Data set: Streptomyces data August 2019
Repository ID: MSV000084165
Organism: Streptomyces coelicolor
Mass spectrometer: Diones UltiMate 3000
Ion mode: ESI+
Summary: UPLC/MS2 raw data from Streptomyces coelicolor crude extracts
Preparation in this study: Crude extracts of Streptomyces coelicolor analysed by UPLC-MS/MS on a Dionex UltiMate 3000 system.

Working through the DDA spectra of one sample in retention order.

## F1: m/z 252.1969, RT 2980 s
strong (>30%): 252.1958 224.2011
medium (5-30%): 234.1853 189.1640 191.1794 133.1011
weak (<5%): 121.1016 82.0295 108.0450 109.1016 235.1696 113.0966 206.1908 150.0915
The ion is C15H26NO2+.
Assigned peaks: m/z 252.1958 precursor | m/z 235.1696 C15H23O2+ (NH3 lost) | m/z 234.1853 C15H24NO+ (H2O lost) | m/z 224.2011 C14H26NO+ (CO lost) | m/z 206.1908 C14H24N+ (CH2O2 lost) | m/z 191.1794 C14H23+ (CH3NO2 lost) | m/z 189.1640 C14H21+ (CH5NO2 lost) | m/z 150.0915 C9H12NO+ (C6H14O lost) | m/z 133.1011 C10H13+ (C5H13NO2 lost) | m/z 121.1016 C9H13+ (C6H13NO2 lost) | m/z 113.0966 C7H13O+ (C8H13NO lost) | m/z 109.1016 C8H13+ (C7H13NO2 lost) | m/z 108.0450 C6H6NO+ (C9H20O lost) | m/z 82.0295 C4H4NO+ (C11H22O lost)

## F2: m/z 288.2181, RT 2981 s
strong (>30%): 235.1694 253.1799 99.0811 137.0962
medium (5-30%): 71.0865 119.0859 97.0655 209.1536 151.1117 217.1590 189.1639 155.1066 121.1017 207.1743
The ion is C15H30NO4+.
Assigned peaks: m/z 253.1799 C15H25O3+ (H2O + NH3 lost) | m/z 235.1694 C15H23O2+ (2 H2O + NH3 lost) | m/z 217.1590 C15H21O+ (H9NO3 lost) | m/z 209.1536 C13H21O2+ (C2H9NO2 lost) | m/z 207.1743 C14H23O+ (CH7NO3 lost) | m/z 189.1639 C14H21+ (CH9NO4 lost) | m/z 155.1066 C9H15O2+ (C6H15NO2 lost) | m/z 151.1117 C10H15O+ (C5H15NO3 lost) | m/z 137.0962 C9H13O+ (C6H17NO3 lost) | m/z 121.1017 C9H13+ (C6H17NO4 lost) | m/z 119.0859 C9H11+ (C6H19NO4 lost) | m/z 99.0811 C6H11O+ (C9H19NO3 lost) | m/z 97.0655 C6H9O+ (C9H21NO3 lost) | m/z 71.0865 C5H11+

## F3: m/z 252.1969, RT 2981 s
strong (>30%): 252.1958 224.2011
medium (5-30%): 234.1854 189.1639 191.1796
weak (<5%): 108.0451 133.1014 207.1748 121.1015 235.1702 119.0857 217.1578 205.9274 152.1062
The ion is C15H26NO2+.
Assigned peaks: m/z 252.1958 precursor | m/z 235.1702 C15H23O2+ (NH3 lost) | m/z 234.1854 C15H24NO+ (H2O lost) | m/z 224.2011 C14H26NO+ (CO lost) | m/z 207.1748 C14H23O+ (CH3NO lost) | m/z 191.1796 C14H23+ (CH3NO2 lost) | m/z 189.1639 C14H21+ (CH5NO2 lost) | m/z 133.1014 C10H13+ (C5H13NO2 lost) | m/z 121.1015 C9H13+ (C6H13NO2 lost) | m/z 119.0857 C9H11+ (C6H15NO2 lost) | m/z 108.0451 C6H6NO+ (C9H20O lost)

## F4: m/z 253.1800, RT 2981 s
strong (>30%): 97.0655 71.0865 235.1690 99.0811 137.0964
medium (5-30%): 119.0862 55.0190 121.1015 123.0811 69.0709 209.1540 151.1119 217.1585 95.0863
The ion is C15H25O3+. Possibly formed in the source. Possibly an in-source product of F2.
Assigned peaks: m/z 235.1690 C15H23O2+ (H2O lost) | m/z 217.1585 C15H21O+ (2 H2O lost) | m/z 209.1540 C13H21O2+ (C2H4O lost) | m/z 151.1119 C10H15O+ (C5H10O2 lost) | m/z 137.0964 C9H13O+ (C6H12O2 lost) | m/z 123.0811 C8H11O+ (C7H14O2 lost) | m/z 121.1015 C9H13+ (C6H12O3 lost) | m/z 119.0862 C9H11+ (C6H14O3 lost) | m/z 99.0811 C6H11O+ (C9H14O2 lost) | m/z 97.0655 C6H9O+ (C9H16O2 lost) | m/z 95.0863 C7H11+ (C8H14O3 lost) | m/z 71.0865 C5H11+ (C10H14O3 lost) | m/z 69.0709 C5H9+ (C10H16O3 lost) | m/z 55.0190 C3H3O+ (C12H22O2 lost)

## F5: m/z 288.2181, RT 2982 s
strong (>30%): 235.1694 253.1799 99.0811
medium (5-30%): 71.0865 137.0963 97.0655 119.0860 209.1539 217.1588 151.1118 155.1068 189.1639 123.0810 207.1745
The ion is C15H30NO4+.
Assigned peaks: m/z 253.1799 C15H25O3+ (H2O + NH3 lost) | m/z 235.1694 C15H23O2+ (2 H2O + NH3 lost) | m/z 217.1588 C15H21O+ (H9NO3 lost) | m/z 209.1539 C13H21O2+ (C2H9NO2 lost) | m/z 207.1745 C14H23O+ (CH7NO3 lost) | m/z 189.1639 C14H21+ (CH9NO4 lost) | m/z 155.1068 C9H15O2+ (C6H15NO2 lost) | m/z 151.1118 C10H15O+ (C5H15NO3 lost) | m/z 137.0963 C9H13O+ (C6H17NO3 lost) | m/z 123.0810 C8H11O+ (C7H19NO3 lost) | m/z 119.0860 C9H11+ (C6H19NO4 lost) | m/z 99.0811 C6H11O+ (C9H19NO3 lost) | m/z 97.0655 C6H9O+ (C9H21NO3 lost) | m/z 71.0865 C5H11+

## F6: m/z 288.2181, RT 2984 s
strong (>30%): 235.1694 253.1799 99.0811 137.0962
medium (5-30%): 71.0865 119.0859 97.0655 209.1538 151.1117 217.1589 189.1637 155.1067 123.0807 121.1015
The ion is C15H30NO4+.
Assigned peaks: m/z 253.1799 C15H25O3+ (H2O + NH3 lost) | m/z 235.1694 C15H23O2+ (2 H2O + NH3 lost) | m/z 217.1589 C15H21O+ (H9NO3 lost) | m/z 209.1538 C13H21O2+ (C2H9NO2 lost) | m/z 189.1637 C14H21+ (CH9NO4 lost) | m/z 155.1067 C9H15O2+ (C6H15NO2 lost) | m/z 151.1117 C10H15O+ (C5H15NO3 lost) | m/z 137.0962 C9H13O+ (C6H17NO3 lost) | m/z 123.0807 C8H11O+ (C7H19NO3 lost) | m/z 121.1015 C9H13+ (C6H17NO4 lost) | m/z 119.0859 C9H11+ (C6H19NO4 lost) | m/z 99.0811 C6H11O+ (C9H19NO3 lost) | m/z 97.0655 C6H9O+ (C9H21NO3 lost) | m/z 71.0865 C5H11+

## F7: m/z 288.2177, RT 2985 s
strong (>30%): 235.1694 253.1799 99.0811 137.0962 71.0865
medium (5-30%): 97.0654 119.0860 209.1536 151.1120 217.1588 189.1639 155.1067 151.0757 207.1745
The ion is C15H30NO4+.
Assigned peaks: m/z 253.1799 C15H25O3+ (H2O + NH3 lost) | m/z 235.1694 C15H23O2+ (2 H2O + NH3 lost) | m/z 217.1588 C15H21O+ (H9NO3 lost) | m/z 209.1536 C13H21O2+ (C2H9NO2 lost) | m/z 207.1745 C14H23O+ (CH7NO3 lost) | m/z 189.1639 C14H21+ (CH9NO4 lost) | m/z 155.1067 C9H15O2+ (C6H15NO2 lost) | m/z 151.1120 C10H15O+ (C5H15NO3 lost) | m/z 151.0757 C9H11O2+ (C6H19NO2 lost) | m/z 137.0962 C9H13O+ (C6H17NO3 lost) | m/z 119.0860 C9H11+ (C6H19NO4 lost) | m/z 99.0811 C6H11O+ (C9H19NO3 lost) | m/z 97.0654 C6H9O+ (C9H21NO3 lost) | m/z 71.0865 C5H11+

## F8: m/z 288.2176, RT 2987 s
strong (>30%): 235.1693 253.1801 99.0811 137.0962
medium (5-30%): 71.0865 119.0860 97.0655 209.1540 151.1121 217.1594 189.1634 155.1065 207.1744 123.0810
The ion is C15H30NO4+.
Assigned peaks: m/z 253.1801 C15H25O3+ (H2O + NH3 lost) | m/z 235.1693 C15H23O2+ (2 H2O + NH3 lost) | m/z 217.1594 C15H21O+ (H9NO3 lost) | m/z 209.1540 C13H21O2+ (C2H9NO2 lost) | m/z 207.1744 C14H23O+ (CH7NO3 lost) | m/z 189.1634 C14H21+ (CH9NO4 lost) | m/z 155.1065 C9H15O2+ (C6H15NO2 lost) | m/z 151.1121 C10H15O+ (C5H15NO3 lost) | m/z 137.0962 C9H13O+ (C6H17NO3 lost) | m/z 123.0810 C8H11O+ (C7H19NO3 lost) | m/z 119.0860 C9H11+ (C6H19NO4 lost) | m/z 99.0811 C6H11O+ (C9H19NO3 lost) | m/z 97.0655 C6H9O+ (C9H21NO3 lost) | m/z 71.0865 C5H11+

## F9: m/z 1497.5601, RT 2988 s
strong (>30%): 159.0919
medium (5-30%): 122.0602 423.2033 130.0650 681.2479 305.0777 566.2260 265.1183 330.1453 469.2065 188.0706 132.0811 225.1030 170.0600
C67H81N14O26+; most likely C67H80N14O26 as [M+H]+. No structure assigned. Class: Peptidomimetics.
Candidates for C67H80N14O26 [M+H]+, with the chance of each: Calcium-dependent antibiotic, CCCC1OC1C(=O)NC(CO)C(=O)NC1C(=O)NC(Cc2c[nH]c3ccccc23)C(=O)NC(CC(=O)O)C(=O)NC(CC(=O)O)C(=O)NC(c2ccc(O)cc2)C(=O)NC(CC(=O)O)C(=O)NCC(=O)NC(C(O)C(N)=O)C(=O)NC(C(C)CC(=O)O)C(=O)NC(Cc2c[nH]c3ccccc23)C(=O)OC1C 0.47 | other 0.53
Assigned peaks: m/z 265.1183 C13H17N2O4+ | m/z 225.1030 C14H13N2O+ | m/z 188.0706 C11H10NO2+ | m/z 170.0600 C11H8NO+ | m/z 159.0919 C10H11N2+ | m/z 132.0811 C9H10N+ | m/z 130.0650 C9H8N+ | m/z 122.0602 C7H8NO+

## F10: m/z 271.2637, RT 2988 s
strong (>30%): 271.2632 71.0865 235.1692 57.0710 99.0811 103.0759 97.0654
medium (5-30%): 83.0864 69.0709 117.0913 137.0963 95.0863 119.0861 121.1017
C17H35O2+; most likely C17H34O2 as [M+H]+. No structure assigned.
Assigned peaks: m/z 271.2632 precursor | m/z 121.1017 C9H13+ (C8H22O2 lost) | m/z 117.0913 C6H13O2+ (C11H22 lost) | m/z 103.0759 C5H11O2+ (C12H24 lost) | m/z 99.0811 C6H11O+ (C11H24O lost) | m/z 97.0654 C6H9O+ (C11H26O lost) | m/z 95.0863 C7H11+ (C10H24O2 lost) | m/z 83.0864 C6H11+ (C11H24O2 lost) | m/z 71.0865 C5H11+ | m/z 69.0709 C5H9+ | m/z 57.0710 C4H9+

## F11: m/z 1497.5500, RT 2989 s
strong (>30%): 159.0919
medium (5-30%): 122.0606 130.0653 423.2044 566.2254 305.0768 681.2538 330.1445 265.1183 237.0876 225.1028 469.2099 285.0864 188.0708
The ion is C67H81N14O26+. Class: Peptidomimetics.
Assigned peaks: m/z 265.1183 C13H17N2O4+ | m/z 225.1028 C14H13N2O+ | m/z 188.0708 C11H10NO2+ | m/z 159.0919 C10H11N2+ | m/z 130.0653 C9H8N+ | m/z 122.0606 C7H8NO+

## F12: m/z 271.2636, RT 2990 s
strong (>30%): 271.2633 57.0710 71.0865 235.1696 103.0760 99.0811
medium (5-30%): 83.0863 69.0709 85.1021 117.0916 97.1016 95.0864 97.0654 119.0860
C17H35O2+; most likely C17H34O2 as [M+H]+. No structure assigned. Class: Fatty Acyls.
Candidates for C17H34O2 [M+H]+, with the chance of each: Methyl hexadecanoate, CCCCCCCCCCCCCCCC(=O)OC 0.36 | other 0.64
Assigned peaks: m/z 271.2633 precursor | m/z 117.0916 C6H13O2+ (C11H22 lost) | m/z 103.0760 C5H11O2+ (C12H24 lost) | m/z 99.0811 C6H11O+ (C11H24O lost) | m/z 97.1016 C7H13+ (C10H22O2 lost) | m/z 97.0654 C6H9O+ (C11H26O lost) | m/z 95.0864 C7H11+ (C10H24O2 lost) | m/z 85.1021 C6H13+ (C11H22O2 lost) | m/z 83.0863 C6H11+ (C11H24O2 lost) | m/z 71.0865 C5H11+ | m/z 69.0709 C5H9+ | m/z 57.0710 C4H9+
